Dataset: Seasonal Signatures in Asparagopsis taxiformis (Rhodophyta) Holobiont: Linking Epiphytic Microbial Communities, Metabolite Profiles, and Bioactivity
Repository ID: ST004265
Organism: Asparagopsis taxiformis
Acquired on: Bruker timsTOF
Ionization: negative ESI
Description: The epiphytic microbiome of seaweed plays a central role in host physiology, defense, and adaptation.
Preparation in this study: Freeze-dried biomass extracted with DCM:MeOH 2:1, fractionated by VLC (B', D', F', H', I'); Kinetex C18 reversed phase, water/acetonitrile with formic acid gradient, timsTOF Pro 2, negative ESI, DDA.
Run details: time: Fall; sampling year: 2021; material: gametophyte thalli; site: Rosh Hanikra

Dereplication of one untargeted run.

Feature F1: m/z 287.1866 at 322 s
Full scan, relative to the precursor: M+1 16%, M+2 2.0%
181.1600 2208 "C12H21O- (loss of C3H6O4)"; 182.1639 346; 225.1495 10000 "C13H21O3- (loss of C2H6O2)"; 226.1529 1110; 243.1608 2927 "C13H23O4- (loss of C2H4O)"; 244.1645 575
Call: C15H27O5-; most likely C15H28O5 as [M-H]-. No structure assigned.
Candidates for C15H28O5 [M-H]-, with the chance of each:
- 0.23 13-(2-hydroxyethoxy)-13-oxotridecanoic acid, O=C(O)CCCCCCCCCCCC(=O)OCCO (in silico)
- 0.77 not listed

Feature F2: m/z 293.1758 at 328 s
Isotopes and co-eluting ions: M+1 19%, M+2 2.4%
192.1154 340; 220.1467 5557 "C14H20O2-•"; 221.1546 10000 "C14H21O2- (loss of C3H4O2)"; 222.1563 1449; 236.1055 5815 "C13H16O4-•"; 237.1090 646
Call: Composition C17H25O4-; not identified further.

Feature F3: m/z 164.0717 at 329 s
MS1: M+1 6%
108.0808 1139; 121.0540 10000 "C7H7NO-•"; 122.0572 934; 136.0762 2028 "C8H10NO- (loss of CO)"; 149.0489 3120 "C8H7NO2-•"; 164.0727 7061 "C9H10NO2- (precursor)"
Call: C9H10NO2-; most likely C9H11NO2 as [M-H]-. No structure assigned.

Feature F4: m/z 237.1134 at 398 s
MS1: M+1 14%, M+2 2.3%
121.0298 6069 "C7H5O2- (loss of C6H12O2)"; 121.1033 6069 "C9H13- (loss of C4H4O4)"; 123.0086 10000; 123.0417 3103; 135.0434 6689; 137.0238 9312 "C7H5O3- (loss of C6H12O)"; 138.0314 9102 "C7H6O3-•"; 149.0980 9863 "C10H13O- (loss of C3H4O3)"; 150.1050 7173 "C10H14O-•"; 153.1304 2551; 163.1111 2690; 166.0273 5723 "C8H6O4-•"; 177.0919 8760 "C11H13O2- (loss of C2H4O2)"; 178.0971 5381; 194.0951 4690 "C11H14O3-•"; 210.1210 2966; 237.1132 8691 "C13H17O4- (precursor)"
Call: Composition C13H17O4-; not identified further.

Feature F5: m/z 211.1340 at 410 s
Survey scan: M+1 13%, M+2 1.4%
109.0656 6606 "C7H9O- (loss of C5H10O2)"; 111.0818 4685 "C7H11O- (loss of C5H8O2)"; 125.0974 1471 "C8H13O- (loss of C4H6O2)"; 126.9057 1078; 139.0403 3784 "C7H7O3- (loss of C5H12)"; 151.1154 823; 154.0637 9512 "C8H10O3-•"; 155.0665 1255; 167.1452 10000 "C11H19O- (loss of CO2)"; 168.1472 1746
Call: C12H19O3-; most likely C12H20O3 as [M-H]-. No structure assigned.
Candidates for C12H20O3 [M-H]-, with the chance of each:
- 0.06 2-tert-butyl-5,5-dimethyl-4-oxohex-2-enoic acid, CC(C)(C)C(=O)C=C(C(=O)O)C(C)(C)C
- 0.06 3,3-bis(2-methylpropyl)oxolane-2,5-dione, CC(C)CC1(CC(C)C)CC(=O)OC1=O
- 0.06 3,5-ditert-butyl-5-hydroxyfuran-2-one, CC(C)(C)C1=CC(O)(C(C)(C)C)OC1=O
- 0.03 3,4-ditert-butyloxolane-2,5-dione, CC(C)(C)C1C(=O)OC(=O)C1C(C)(C)C
- 0.79 not listed
